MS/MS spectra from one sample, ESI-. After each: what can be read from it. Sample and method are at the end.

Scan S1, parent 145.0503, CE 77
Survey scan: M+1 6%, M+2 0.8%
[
1) 56.996; 10
2) 60.993; 7 (CHO3- loss of C5H8O)
3) 76.070; 3
4) 99.926; 14
5) 101.061; 100 (C5H9O2- loss of CO2)
6) 102.064; 8
7) 102.902; 3
8) 134.129; 3
9) 145.050; 25 (precursor)
]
Composition C6H9O4-; not identified further. tR 1500 s.

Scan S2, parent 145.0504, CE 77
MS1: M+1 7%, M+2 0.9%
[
1) 56.995; 11
2) 60.993; 5 (CHO3- loss of C5H8O)
3) 83.005; 2
4) 83.050; 3
5) 99.925; 6
6) 101.061; 100 (C5H9O2- loss of CO2)
7) 102.064; 5
8) 118.904; 2
9) 145.050; 25 (precursor)
]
Composition C6H9O4-; not identified further. tR 1432 s.

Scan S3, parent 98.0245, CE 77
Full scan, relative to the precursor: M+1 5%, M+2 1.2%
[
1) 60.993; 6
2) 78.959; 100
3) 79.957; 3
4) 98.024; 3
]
Not annotated. tR 1589 s.

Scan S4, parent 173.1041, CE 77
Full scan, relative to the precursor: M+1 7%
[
1) 78.959; 3
2) 131.082; 100 (C5H11N2O2- loss of CH2N2)
3) 132.086; 9
4) 154.947; 2
]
Arginine, C6H14N4O2, [M-H]-, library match (level 2). SMILES C(CCC(N)C(=O)O)NC(=N)N. Class: Organic acids and derivatives / Carboxylic acids and derivatives. tR 1395 s.

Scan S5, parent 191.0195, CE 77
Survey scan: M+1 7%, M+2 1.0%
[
1) 52.913; 3
2) 57.034; 9 (C3H5O- loss of C3H2O6)
3) 64.928; 3
4) 78.959; 5
5) 85.029; 43 (C4H5O2- loss of C2H2O5)
6) 87.009; 79 (C3H3O3- loss of C3H4O4)
7) 107.934; 13
8) 111.009; 100 (C5H3O3- loss of CH4O4)
9) 112.012; 7
]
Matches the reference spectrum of Citric acid. Formula C6H8O7, ion [M-H]-, structure O=C(O)CC(O)(CC(=O)O)C(=O)O. Belongs to Carboxylic acids and derivatives. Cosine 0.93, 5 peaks. tR 1234 s.

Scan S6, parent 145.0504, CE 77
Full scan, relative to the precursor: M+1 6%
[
1) 56.996; 13
2) 60.993; 9 (CHO3- loss of C5H8O)
3) 83.050; 3
4) 99.926; 23
5) 100.926; 3
6) 101.061; 100 (C5H9O2- loss of CO2)
7) 102.064; 7
8) 145.050; 24 (precursor)
]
Composition C6H9O4-; not identified further. tR 1253 s.

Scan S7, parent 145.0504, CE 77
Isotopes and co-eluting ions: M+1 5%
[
1) 56.995; 15
2) 60.993; 6 (CHO3- loss of C5H8O)
3) 73.923; 3
4) 92.067; 4
5) 93.001; 3
6) 99.926; 4
7) 101.061; 100 (C5H9O2- loss of CO2)
8) 102.064; 7
9) 105.046; 3
10) 145.050; 23 (precursor)
]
Composition C6H9O4-; not identified further. tR 1592 s.

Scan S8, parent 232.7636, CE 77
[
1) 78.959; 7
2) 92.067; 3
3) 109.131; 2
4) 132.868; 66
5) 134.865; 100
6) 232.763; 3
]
Unknown. tR 1429 s.

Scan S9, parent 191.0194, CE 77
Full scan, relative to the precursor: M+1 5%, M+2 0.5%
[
1) 57.034; 11 (C3H5O- loss of C3H2O6)
2) 85.029; 34 (C4H5O2- loss of C2H2O5)
3) 86.033; 5
4) 87.009; 55 (C3H3O3- loss of C3H4O4)
5) 92.065; 5
6) 92.069; 5
7) 107.934; 15
8) 111.008; 100 (C5H3O3- loss of CH4O4)
9) 112.012; 10
10) 152.005; 5
]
[M-H]-, C6H8O7, O=C(O)CC(O)(CC(=O)O)C(=O)O, Citric acid [level 2]. (Organic acids and derivatives > Carboxylic acids and derivatives). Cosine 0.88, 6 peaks. tR 1256 s.

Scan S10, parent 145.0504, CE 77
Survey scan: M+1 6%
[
1) 53.082; 2
2) 56.996; 11
3) 60.993; 7 (CHO3- loss of C5H8O)
4) 99.926; 3
5) 101.061; 100 (C5H9O2- loss of CO2)
6) 102.064; 6
7) 145.050; 19 (precursor)
]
Composition C6H9O4-; not identified further. tR 1568 s.

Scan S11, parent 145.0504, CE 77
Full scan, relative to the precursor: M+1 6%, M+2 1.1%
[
1) 56.996; 9
2) 60.993; 5 (CHO3- loss of C5H8O)
3) 92.066; 2
4) 99.926; 19
5) 100.926; 4
6) 101.061; 100 (C5H9O2- loss of CO2)
7) 102.064; 5
8) 145.050; 19 (precursor)
]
Composition C6H9O4-; not identified further. tR 1297 s.

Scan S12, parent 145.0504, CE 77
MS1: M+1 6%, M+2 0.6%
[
1) 56.995; 9
2) 60.993; 5 (CHO3- loss of C5H8O)
3) 99.925; 2
4) 101.061; 100 (C5H9O2- loss of CO2)
5) 102.064; 7
6) 105.897; 2
7) 145.050; 21 (precursor)
]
Composition C6H9O4-; not identified further. tR 1476 s.

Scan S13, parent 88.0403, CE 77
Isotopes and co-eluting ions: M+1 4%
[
1) 71.014; 100 (C3H3O2- loss of NH3)
2) 73.039; 41
3) 88.040; 88 (precursor)
]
Composition C3H6NO2-; not identified further. tR 1544 s.
Ranked candidates for C3H7NO2 [M-H]-: Alanine, CC(N)C(=O)O (10%); Lactamide, CC(O)C(N)=O (8%); none of these (82%)

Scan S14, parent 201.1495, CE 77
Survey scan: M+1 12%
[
1) 77.046; 4
2) 116.934; 8
3) 155.144; 12 (C10H19O- loss of CH2O2)
4) 201.149; 100 (precursor)
]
Composition C11H21O3-; not identified further. tR 1577 s.

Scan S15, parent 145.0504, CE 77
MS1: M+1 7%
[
1) 56.995; 8
2) 60.993; 5 (CHO3- loss of C5H8O)
3) 73.089; 3
4) 99.925; 11
5) 101.061; 100 (C5H9O2- loss of CO2)
6) 102.064; 6
7) 145.050; 27 (precursor)
]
Composition C6H9O4-; not identified further. tR 1408 s.

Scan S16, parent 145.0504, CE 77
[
1) 56.996; 10
2) 60.993; 3
3) 92.069; 3
4) 99.926; 26
5) 100.926; 4
6) 101.061; 100 (C5H9O2- loss of CO2)
7) 102.064; 6
8) 145.051; 21 (precursor)
]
Composition C6H9O4-; not identified further. tR 1319 s.

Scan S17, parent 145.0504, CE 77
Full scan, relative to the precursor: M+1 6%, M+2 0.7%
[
1) 56.996; 9
2) 60.993; 6 (CHO3- loss of C5H8O)
3) 83.050; 3
4) 92.065; 3
5) 99.926; 32
6) 100.926; 4
7) 101.061; 100 (C5H9O2- loss of CO2)
8) 102.064; 7
9) 145.051; 28 (precursor)
]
Composition C6H9O4-; not identified further. tR 1275 s.

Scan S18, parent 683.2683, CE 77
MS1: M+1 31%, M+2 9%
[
1) 78.959; 100 (O3P-)
2) 82.041; 35 (C3H4N3-)
3) 202.083; 34
4) 219.109; 66
5) 261.131; 61
6) 325.847; 34
7) 519.116; 34
8) 593.194; 32 (C28H29FN7O5P-•)
]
Level 4: C32H39F2N8O5P | [M-H]-. tR 1275 s.

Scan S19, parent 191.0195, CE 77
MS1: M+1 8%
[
1) 57.034; 8 (C3H5O- loss of C3H2O6)
2) 72.998; 4
3) 85.029; 40 (C4H5O2- loss of C2H2O5)
4) 87.009; 67 (C3H3O3- loss of C3H4O4)
5) 92.068; 6
6) 107.934; 5
7) 111.009; 100 (C5H3O3- loss of CH4O4)
8) 112.012; 6
9) 165.806; 3
10) 172.176; 3
]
Neutral formula C6H8O7 ([M-H]-); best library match Citric acid, SMILES OC(CC(=O)O)(CC(=O)O)C(=O)O. (Carboxylic acids and derivatives). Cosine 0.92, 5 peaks. tR 1323 s.

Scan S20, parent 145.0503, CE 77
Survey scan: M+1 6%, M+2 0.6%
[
1) 56.996; 11
2) 60.993; 6 (CHO3- loss of C5H8O)
3) 88.974; 3
4) 99.926; 9
5) 101.061; 100 (C5H9O2- loss of CO2)
6) 102.064; 7
7) 145.050; 21 (precursor)
]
Composition C6H9O4-; not identified further. tR 1453 s.

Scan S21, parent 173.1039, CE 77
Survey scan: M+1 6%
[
1) 76.970; 4
2) 78.959; 9
3) 131.082; 100 (C5H11N2O2- loss of CH2N2)
4) 132.086; 8
5) 154.947; 5
6) 154.960; 3
]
Neutral formula C6H14N4O2 ([M-H]-); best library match Arginine, SMILES N=C(N)NCCCC(N)C(=O)O. (Organic acids and derivatives / Carboxylic acids and derivatives). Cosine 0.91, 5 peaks. tR 1374 s.

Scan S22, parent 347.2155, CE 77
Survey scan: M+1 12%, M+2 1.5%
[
1) 70.917; 4
2) 87.008; 4 (C3H3O3-)
3) 92.063; 8
4) 92.069; 15
5) 131.082; 100 (C5H11N2O2-)
6) 132.086; 9
7) 156.078; 7 (C6H10N3O2- loss of C6H17N5O2)
8) 156.891; 4
9) 173.104; 22 (C6H13N4O2- loss of C6H14N4O2)
10) 340.698; 5
]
Composition C12H27N8O4-; not identified further. Class: Carboxylic acids and derivatives. tR 1397 s.

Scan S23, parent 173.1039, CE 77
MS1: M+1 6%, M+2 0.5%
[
1) 76.970; 3
2) 131.082; 100 (C5H11N2O2- loss of CH2N2)
3) 132.086; 6
4) 154.947; 4
5) 154.959; 4
]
Putatively Arginine (C6H14N4O2, [M-H]-): N=C(N)NCCCC(N)C(=O)O. Compound class: Carboxylic acids and derivatives. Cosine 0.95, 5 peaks. tR 1407 s.

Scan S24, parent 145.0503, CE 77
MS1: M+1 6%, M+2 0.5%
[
1) 56.996; 13
2) 60.993; 4
3) 63.985; 3
4) 99.926; 5
5) 101.061; 100 (C5H9O2- loss of CO2)
6) 102.064; 4
7) 145.050; 18 (precursor)
]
Composition C6H9O4-; not identified further. tR 1523 s.

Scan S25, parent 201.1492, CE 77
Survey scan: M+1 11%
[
1) 78.959; 5
2) 81.891; 3
3) 155.144; 10 (C10H19O- loss of CH2O2)
4) 183.138; 5 (C11H19O2- loss of H2O)
5) 201.149; 100 (precursor)
]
Composition C11H21O3-; not identified further. tR 1374 s.

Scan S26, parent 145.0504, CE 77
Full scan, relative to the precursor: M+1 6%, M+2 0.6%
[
1) 51.895; 2
2) 56.996; 11
3) 60.993; 7 (CHO3- loss of C5H8O)
4) 90.961; 3
5) 92.067; 4
6) 101.061; 100 (C5H9O2- loss of CO2)
7) 102.064; 6
8) 116.079; 3
9) 145.050; 23 (precursor)
]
Composition C6H9O4-; not identified further. tR 1547 s.

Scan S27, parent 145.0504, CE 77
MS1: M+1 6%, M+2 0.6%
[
1) 56.995; 8
2) 60.993; 4
3) 92.066; 3
4) 98.007; 2
5) 99.926; 13
6) 100.926; 3
7) 101.061; 100 (C5H9O2- loss of CO2)
8) 102.064; 4
9) 145.050; 22 (precursor)
]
Composition C6H9O4-; not identified further. tR 1341 s.

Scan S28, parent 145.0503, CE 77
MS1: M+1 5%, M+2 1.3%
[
1) 56.996; 10
2) 60.993; 5 (CHO3- loss of C5H8O)
3) 92.069; 3
4) 99.926; 16
5) 101.061; 100 (C5H9O2- loss of CO2)
6) 102.064; 6
7) 103.041; 2
8) 127.941; 2
9) 145.050; 24 (precursor)
]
Composition C6H9O4-; not identified further. tR 1364 s.

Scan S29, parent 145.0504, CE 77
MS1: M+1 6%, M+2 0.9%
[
1) 56.995; 10
2) 60.993; 4
3) 61.021; 2
4) 65.957; 2
5) 92.065; 3
6) 99.926; 13
7) 101.061; 100 (C5H9O2- loss of CO2)
8) 102.064; 7
9) 105.144; 2
10) 145.050; 25 (precursor)
]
Composition C6H9O4-; not identified further. tR 1386 s.

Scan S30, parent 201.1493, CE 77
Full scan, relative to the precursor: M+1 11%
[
1) 92.069; 5
2) 96.971; 3
3) 155.144; 15 (C10H19O- loss of CH2O2)
4) 183.138; 5 (C11H19O2- loss of H2O)
5) 201.150; 100 (precursor)
]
Composition C11H21O3-; not identified further. tR 1307 s.

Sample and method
MS platform: Thermo Q Exactive Orbitrap
Method: MS/MS negative mode
Run type: pooled QC
Sample: chromatography: HILIC; SeQuant ZIC-pHILIC (150 x 4.2 mm, 5 um); material: Cultured cells
Study: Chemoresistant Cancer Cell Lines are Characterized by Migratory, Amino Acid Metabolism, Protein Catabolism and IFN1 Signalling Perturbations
